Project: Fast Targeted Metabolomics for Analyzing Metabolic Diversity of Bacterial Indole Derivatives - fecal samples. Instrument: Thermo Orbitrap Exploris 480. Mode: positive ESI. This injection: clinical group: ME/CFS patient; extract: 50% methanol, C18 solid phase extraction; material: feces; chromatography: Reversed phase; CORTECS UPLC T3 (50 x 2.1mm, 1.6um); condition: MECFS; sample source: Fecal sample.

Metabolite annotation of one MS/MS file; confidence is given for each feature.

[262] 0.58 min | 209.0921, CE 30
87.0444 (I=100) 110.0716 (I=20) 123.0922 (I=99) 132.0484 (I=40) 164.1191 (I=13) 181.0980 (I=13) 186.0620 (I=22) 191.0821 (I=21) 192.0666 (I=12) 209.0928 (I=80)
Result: Composition C10H13N2O3+; not identified further. Estimated probability 0.91.
Annotated peaks: 209.0928 = C10H13N2O3+ precursor; 192.0666 = C10H10NO3+ (NH3 lost); 191.0821 = C10H11N2O2+ (H2O lost); 181.0980 = C9H13N2O2+ (CO lost); 123.0922 = C7H11N2+ (C3H2O3 lost); 87.0444 = C4H7O2+

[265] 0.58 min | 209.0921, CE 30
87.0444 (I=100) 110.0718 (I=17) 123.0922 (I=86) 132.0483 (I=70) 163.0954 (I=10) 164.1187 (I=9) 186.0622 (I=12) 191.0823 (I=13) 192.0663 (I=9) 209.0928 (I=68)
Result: Composition C10H13N2O3+; not identified further. Estimated probability 0.91.
Annotated peaks: 209.0928 = C10H13N2O3+ precursor; 192.0663 = C10H10NO3+ (NH3 lost); 191.0823 = C10H11N2O2+ (H2O lost); 123.0922 = C7H11N2+ (C3H2O3 lost); 87.0444 = C4H7O2+

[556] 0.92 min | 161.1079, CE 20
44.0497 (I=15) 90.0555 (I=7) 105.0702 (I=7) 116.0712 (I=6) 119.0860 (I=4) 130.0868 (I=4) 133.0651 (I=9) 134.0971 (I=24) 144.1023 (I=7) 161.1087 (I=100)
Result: Composition C10H13N2+; not identified further. Estimated probability 0.91.
Annotated peaks: 161.1087 = C10H13N2+ precursor; 134.0971 = C9H12N+ (HCN lost); 119.0860 = C9H11+ (CH2N2 lost); 105.0702 = C8H9+ (C2H4N2 lost); 44.0497 = C2H6N+

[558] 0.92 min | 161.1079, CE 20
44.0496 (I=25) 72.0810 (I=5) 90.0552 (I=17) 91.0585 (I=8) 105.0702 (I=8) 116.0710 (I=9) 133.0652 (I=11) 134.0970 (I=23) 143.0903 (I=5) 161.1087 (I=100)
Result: Composition C10H13N2+; not identified further. Estimated probability 0.93.
Annotated peaks: 161.1087 = C10H13N2+ precursor; 134.0970 = C9H12N+ (HCN lost); 105.0702 = C8H9+ (C2H4N2 lost); 72.0810 = C4H10N+ (C6H3N lost); 44.0496 = C2H6N+

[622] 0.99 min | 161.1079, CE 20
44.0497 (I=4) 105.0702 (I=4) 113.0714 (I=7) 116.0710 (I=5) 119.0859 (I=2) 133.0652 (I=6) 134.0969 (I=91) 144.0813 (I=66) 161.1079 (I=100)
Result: C10H13N2+; most likely C10H12N2 as [M+H]+. No structure assigned. Estimated probability 0.88.
Annotated peaks: 161.1079 = C10H13N2+ precursor; 144.0813 = C10H10N+ (NH3 lost); 134.0969 = C9H12N+ (HCN lost); 105.0702 = C8H9+ (C2H4N2 lost); 44.0497 = C2H6N+

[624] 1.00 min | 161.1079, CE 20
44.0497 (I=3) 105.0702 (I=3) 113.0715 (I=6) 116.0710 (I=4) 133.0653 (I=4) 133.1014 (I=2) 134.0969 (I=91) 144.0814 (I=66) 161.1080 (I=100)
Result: C10H13N2+; most likely C10H12N2 as [M+H]+. No structure assigned. Estimated probability 0.88.
Annotated peaks: 161.1080 = C10H13N2+ precursor; 144.0814 = C10H10N+ (NH3 lost); 134.0969 = C9H12N+ (HCN lost)

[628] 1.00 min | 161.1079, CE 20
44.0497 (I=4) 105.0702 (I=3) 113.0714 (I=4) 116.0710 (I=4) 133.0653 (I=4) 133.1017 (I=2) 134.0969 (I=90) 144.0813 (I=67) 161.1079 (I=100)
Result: C10H13N2+; most likely C10H12N2 as [M+H]+. No structure assigned. Estimated probability 0.88.
Annotated peaks: 161.1079 = C10H13N2+ precursor; 144.0813 = C10H10N+ (NH3 lost); 134.0969 = C9H12N+ (HCN lost); 44.0497 = C2H6N+

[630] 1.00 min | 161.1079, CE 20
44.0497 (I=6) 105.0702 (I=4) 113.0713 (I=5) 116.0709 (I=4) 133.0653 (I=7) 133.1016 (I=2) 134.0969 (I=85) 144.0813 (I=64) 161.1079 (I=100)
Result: C10H13N2+; most likely C10H12N2 as [M+H]+. No structure assigned. Estimated probability 0.88.
Annotated peaks: 161.1079 = C10H13N2+ precursor; 144.0813 = C10H10N+ (NH3 lost); 134.0969 = C9H12N+ (HCN lost); 105.0702 = C8H9+ (C2H4N2 lost); 44.0497 = C2H6N+
